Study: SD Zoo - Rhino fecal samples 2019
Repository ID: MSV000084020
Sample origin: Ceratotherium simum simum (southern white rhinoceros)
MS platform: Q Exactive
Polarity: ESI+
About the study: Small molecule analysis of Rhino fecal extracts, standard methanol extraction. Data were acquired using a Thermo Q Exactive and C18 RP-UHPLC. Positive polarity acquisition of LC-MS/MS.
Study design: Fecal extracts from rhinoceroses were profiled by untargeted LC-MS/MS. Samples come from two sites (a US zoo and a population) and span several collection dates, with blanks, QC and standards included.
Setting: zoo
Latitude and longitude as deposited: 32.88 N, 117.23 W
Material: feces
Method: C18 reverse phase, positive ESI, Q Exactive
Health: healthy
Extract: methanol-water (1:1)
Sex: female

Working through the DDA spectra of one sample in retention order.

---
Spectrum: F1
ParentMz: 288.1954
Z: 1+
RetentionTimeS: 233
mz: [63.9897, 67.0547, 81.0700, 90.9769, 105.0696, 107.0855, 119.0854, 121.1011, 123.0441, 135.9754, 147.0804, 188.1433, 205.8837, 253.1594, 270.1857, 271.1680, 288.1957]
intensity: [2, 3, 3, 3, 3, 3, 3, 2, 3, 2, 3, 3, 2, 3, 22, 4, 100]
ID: Ion formula probably C18H26NO2+.
Annotated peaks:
67.0547: C5H7+
81.0700: C6H9+
105.0696: C8H9+
107.0855: C8H11+
119.0854: C9H11+
121.1011: C9H13+
123.0441: C7H7O2+
147.0804: C10H11O+
188.1433: C13H18N+
253.1594: C18H21O+ loss of H2O + NH3
270.1857: C18H24NO+ loss of H2O
288.1957: C18H26NO2+ precursor

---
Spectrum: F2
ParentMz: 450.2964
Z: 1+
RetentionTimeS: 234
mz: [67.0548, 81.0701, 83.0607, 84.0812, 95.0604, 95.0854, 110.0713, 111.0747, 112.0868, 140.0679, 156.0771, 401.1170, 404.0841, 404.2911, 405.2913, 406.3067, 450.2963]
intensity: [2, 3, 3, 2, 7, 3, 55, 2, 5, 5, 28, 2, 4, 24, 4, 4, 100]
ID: Level 3: related to FA 18:2 amide of histidine, with +O2 (+31.9898 Da). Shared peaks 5, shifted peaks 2. That gives C24H39N3O5 ([M+H]+). Suggests two more oxygens. The link is tentative.
Annotated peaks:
81.0701: C6H9+
83.0607: C4H7N2+
95.0604: C5H7N2+
95.0854: C7H11+
110.0713: C5H8N3+
112.0868: C5H10N3+
156.0771: C6H10N3O2+
404.2911: C23H38N3O3+ loss of CH2O2
450.2963: C24H40N3O5+ precursor

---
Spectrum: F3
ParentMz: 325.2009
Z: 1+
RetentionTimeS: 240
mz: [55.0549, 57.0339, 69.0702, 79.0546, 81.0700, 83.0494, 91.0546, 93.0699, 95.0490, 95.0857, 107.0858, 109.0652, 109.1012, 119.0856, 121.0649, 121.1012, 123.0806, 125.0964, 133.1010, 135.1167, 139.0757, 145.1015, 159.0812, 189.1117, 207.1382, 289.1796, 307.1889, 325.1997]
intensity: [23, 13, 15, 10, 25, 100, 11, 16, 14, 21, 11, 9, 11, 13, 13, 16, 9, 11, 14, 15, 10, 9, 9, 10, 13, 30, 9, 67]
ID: Ion formula C18H29O5+; adduct and structure open.
Annotated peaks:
55.0549: C4H7+
57.0339: C3H5O+
69.0702: C5H9+
79.0546: C6H7+
81.0700: C6H9+
83.0494: C5H7O+
91.0546: C7H7+
93.0699: C7H9+
95.0490: C6H7O+
95.0857: C7H11+
107.0858: C8H11+
109.0652: C7H9O+
109.1012: C8H13+
119.0856: C9H11+
121.0649: C8H9O+
121.1012: C9H13+
123.0806: C8H11O+
125.0964: C8H13O+
133.1010: C10H13+
135.1167: C10H15+
139.0757: C8H11O2+
145.1015: C11H13+
159.0812: C11H11O+
189.1117: C9H17O4+
207.1382: C13H19O2+
289.1796: C18H25O3+ loss of 2 H2O
325.1997: C18H29O5+ precursor

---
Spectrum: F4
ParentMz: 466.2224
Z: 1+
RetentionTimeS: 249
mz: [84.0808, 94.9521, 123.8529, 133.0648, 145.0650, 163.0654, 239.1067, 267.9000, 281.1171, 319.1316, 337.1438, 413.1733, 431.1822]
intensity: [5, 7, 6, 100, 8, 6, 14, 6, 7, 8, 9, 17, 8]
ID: Likely formula C27H28O6 ([M+NH4]+, ion C27H32NO6+).
Annotated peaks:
133.0648: C9H9O+
145.0650: C10H9O+
239.1067: C16H15O2+
281.1171: C18H17O3+
337.1438: C21H21O4+

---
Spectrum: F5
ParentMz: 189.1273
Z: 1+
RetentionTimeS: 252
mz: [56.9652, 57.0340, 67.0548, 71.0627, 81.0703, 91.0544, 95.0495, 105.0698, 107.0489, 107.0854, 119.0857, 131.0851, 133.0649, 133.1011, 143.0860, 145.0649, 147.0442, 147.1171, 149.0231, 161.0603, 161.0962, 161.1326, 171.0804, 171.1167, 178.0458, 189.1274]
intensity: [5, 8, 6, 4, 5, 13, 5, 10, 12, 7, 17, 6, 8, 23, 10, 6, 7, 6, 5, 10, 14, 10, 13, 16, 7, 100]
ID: Ion formula C13H17O+; adduct and structure open.
Annotated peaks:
57.0340: C3H5O+
67.0548: C5H7+
81.0703: C6H9+
91.0544: C7H7+ loss of C6H10O
95.0495: C6H7O+ loss of C7H10
105.0698: C8H9+ loss of C5H8O
107.0489: C7H7O+ loss of C6H10
107.0854: C8H11+ loss of C5H6O
119.0857: C9H11+ loss of C4H6O
131.0851: C10H11+ loss of C3H6O
133.0649: C9H9O+ loss of C4H8
133.1011: C10H13+ loss of C3H4O
143.0860: C11H11+ loss of C2H6O
145.0649: C10H9O+ loss of C3H8
147.1171: C11H15+ loss of C2H2O
161.0962: C11H13O+ loss of C2H4
161.1326: C12H17+ loss of CO
171.1167: C13H15+ loss of H2O
189.1274: C13H17O+ precursor

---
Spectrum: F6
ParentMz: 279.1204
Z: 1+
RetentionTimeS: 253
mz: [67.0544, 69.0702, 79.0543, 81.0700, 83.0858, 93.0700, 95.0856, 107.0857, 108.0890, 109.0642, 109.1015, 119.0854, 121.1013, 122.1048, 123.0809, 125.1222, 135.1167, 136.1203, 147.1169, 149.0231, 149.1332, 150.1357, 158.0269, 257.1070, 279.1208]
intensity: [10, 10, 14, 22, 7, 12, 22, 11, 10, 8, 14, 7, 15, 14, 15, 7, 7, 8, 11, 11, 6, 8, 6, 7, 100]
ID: Ion formula C13H20NaO5+; adduct and structure open. This ion alone may not settle the call.
Annotated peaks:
67.0544: C5H7+
69.0702: C5H9+
79.0543: C6H7+
81.0700: C6H9+
83.0858: C6H11+
93.0700: C7H9+
95.0856: C7H11+
107.0857: C8H11+
109.0642: C7H9O+
109.1015: C8H13+
119.0854: C9H11+
121.1013: C9H13+
123.0809: C8H11O+
135.1167: C10H15+
147.1169: C11H15+
149.0231: C8H5O3+
149.1332: C11H17+
279.1208: C13H20NaO5+ precursor

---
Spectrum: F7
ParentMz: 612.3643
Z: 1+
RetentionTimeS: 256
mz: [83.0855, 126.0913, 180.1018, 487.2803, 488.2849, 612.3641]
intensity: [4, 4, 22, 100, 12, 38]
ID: No confident match or formula.

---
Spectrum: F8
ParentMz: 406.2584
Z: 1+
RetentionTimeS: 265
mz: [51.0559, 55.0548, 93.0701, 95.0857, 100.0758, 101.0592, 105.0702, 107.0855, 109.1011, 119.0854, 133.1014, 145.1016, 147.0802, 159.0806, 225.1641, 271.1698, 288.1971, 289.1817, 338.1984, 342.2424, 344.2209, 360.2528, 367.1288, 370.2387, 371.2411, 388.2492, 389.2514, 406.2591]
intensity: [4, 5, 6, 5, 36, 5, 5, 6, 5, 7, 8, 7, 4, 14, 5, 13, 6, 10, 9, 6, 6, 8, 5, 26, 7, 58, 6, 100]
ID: Ion formula C23H36NO5+; adduct and structure open.
Annotated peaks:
55.0548: C4H7+
93.0701: C7H9+
95.0857: C7H11+
100.0758: C5H10NO+
101.0592: C5H9O2+
105.0702: C8H9+
107.0855: C8H11+
109.1011: C8H13+
119.0854: C9H11+
133.1014: C10H13+
145.1016: C11H13+
147.0802: C10H11O+
159.0806: C11H11O+
225.1641: C17H21+
271.1698: C18H23O2+
289.1817: C21H23N+•
342.2424: C22H32NO2+ loss of CH2O2 + H2O
360.2528: C22H34NO3+ loss of CH2O2
370.2387: C23H32NO3+ loss of 2 H2O
388.2492: C23H34NO4+ loss of H2O
406.2591: C23H36NO5+ precursor

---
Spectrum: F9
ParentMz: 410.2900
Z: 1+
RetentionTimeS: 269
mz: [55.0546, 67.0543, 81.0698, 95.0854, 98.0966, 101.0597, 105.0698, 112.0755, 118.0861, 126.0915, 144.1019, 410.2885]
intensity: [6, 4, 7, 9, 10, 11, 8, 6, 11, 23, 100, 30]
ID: Ion formula probably C23H40NO5+.
Annotated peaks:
55.0546: C4H7+
67.0543: C5H7+
81.0698: C6H9+
95.0854: C7H11+
98.0966: C6H12N+
101.0597: C5H9O2+
105.0698: C8H9+
112.0755: C6H10NO+
118.0861: C5H12NO2+
126.0915: C7H12NO+
144.1019: C7H14NO2+
410.2885: C23H40NO5+ precursor

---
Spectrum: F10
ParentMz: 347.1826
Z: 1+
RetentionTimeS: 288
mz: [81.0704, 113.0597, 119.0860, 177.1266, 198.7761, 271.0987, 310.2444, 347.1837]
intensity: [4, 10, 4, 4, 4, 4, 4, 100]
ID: Ion formula C18H28NaO5+; adduct and structure open. This ion alone may not settle the call.
Annotated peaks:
81.0704: C6H9+
113.0597: C6H9O2+
119.0860: C9H11+
177.1266: C12H17O+
347.1837: C18H28NaO5+ precursor

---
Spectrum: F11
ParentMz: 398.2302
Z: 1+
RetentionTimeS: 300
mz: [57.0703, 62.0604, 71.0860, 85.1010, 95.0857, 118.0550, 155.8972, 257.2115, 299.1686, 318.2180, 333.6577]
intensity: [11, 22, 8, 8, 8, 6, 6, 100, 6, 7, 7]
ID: LPE 12:0, C17H36NO7P, [M+H]+; lysophosphatidylethanolamine by its class-specific fragments. Branching and the place of the chain on the backbone are not determined.
Annotated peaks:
57.0703: C4H9+
62.0604: C2H8NO+
71.0860: C5H11+
85.1010: C6H13+
95.0857: C7H11+
257.2115: C15H29O3+

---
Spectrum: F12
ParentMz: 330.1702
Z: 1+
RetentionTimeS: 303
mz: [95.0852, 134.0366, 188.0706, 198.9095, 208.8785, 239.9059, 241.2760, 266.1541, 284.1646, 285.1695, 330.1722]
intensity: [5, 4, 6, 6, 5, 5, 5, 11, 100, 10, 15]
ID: Likely formula C19H23NO4 ([M+H]+, ion C19H24NO4+).
Candidates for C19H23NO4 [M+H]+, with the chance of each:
O=C(O)C(CC1CCCCC1)N1CC(Oc2ccccc2)=CC1=O 0.14
other 0.86
Annotated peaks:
95.0852: C7H11+
188.0706: C11H10NO2+
266.1541: C18H20NO+ loss of CH2O2 + H2O
284.1646: C18H22NO2+ loss of CH2O2
330.1722: C19H24NO4+ precursor

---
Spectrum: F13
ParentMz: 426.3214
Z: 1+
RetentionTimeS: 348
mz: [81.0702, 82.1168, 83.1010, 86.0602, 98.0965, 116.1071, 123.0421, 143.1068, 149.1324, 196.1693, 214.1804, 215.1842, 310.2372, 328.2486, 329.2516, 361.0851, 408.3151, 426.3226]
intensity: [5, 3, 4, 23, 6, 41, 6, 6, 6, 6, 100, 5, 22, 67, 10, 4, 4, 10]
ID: Precursor ion composition C24H44NO5+; no structure assigned.
Annotated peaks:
81.0702: C6H9+
143.1068: C8H15O2+
149.1324: C11H17+
196.1693: C12H22NO+
214.1804: C12H24NO2+
310.2372: C18H32NO3+
328.2486: C18H34NO4+ loss of C6H10O
426.3226: C24H44NO5+ precursor

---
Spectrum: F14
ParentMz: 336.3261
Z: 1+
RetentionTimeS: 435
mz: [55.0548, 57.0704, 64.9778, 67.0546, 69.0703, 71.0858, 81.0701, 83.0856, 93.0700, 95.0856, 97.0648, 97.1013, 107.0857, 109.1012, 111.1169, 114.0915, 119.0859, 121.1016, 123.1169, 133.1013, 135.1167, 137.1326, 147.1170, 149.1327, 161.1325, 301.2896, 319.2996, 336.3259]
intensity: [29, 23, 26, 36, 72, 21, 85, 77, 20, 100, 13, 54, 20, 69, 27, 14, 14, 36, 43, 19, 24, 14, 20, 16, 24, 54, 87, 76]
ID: Likely formula C22H41NO ([M+H]+, ion C22H42NO+).
Annotated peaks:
55.0548: C4H7+
57.0704: C4H9+
67.0546: C5H7+
69.0703: C5H9+
71.0858: C5H11+
81.0701: C6H9+
83.0856: C6H11+
93.0700: C7H9+
95.0856: C7H11+
97.0648: C6H9O+
97.1013: C7H13+
107.0857: C8H11+
109.1012: C8H13+
111.1169: C8H15+
114.0915: C6H12NO+
119.0859: C9H11+
121.1016: C9H13+
123.1169: C9H15+
133.1013: C10H13+
135.1167: C10H15+
137.1326: C10H17+
147.1170: C11H15+
149.1327: C11H17+
161.1325: C12H17+
301.2896: C22H37+ loss of H2O + NH3
319.2996: C22H39O+ loss of NH3
336.3259: C22H42NO+ precursor
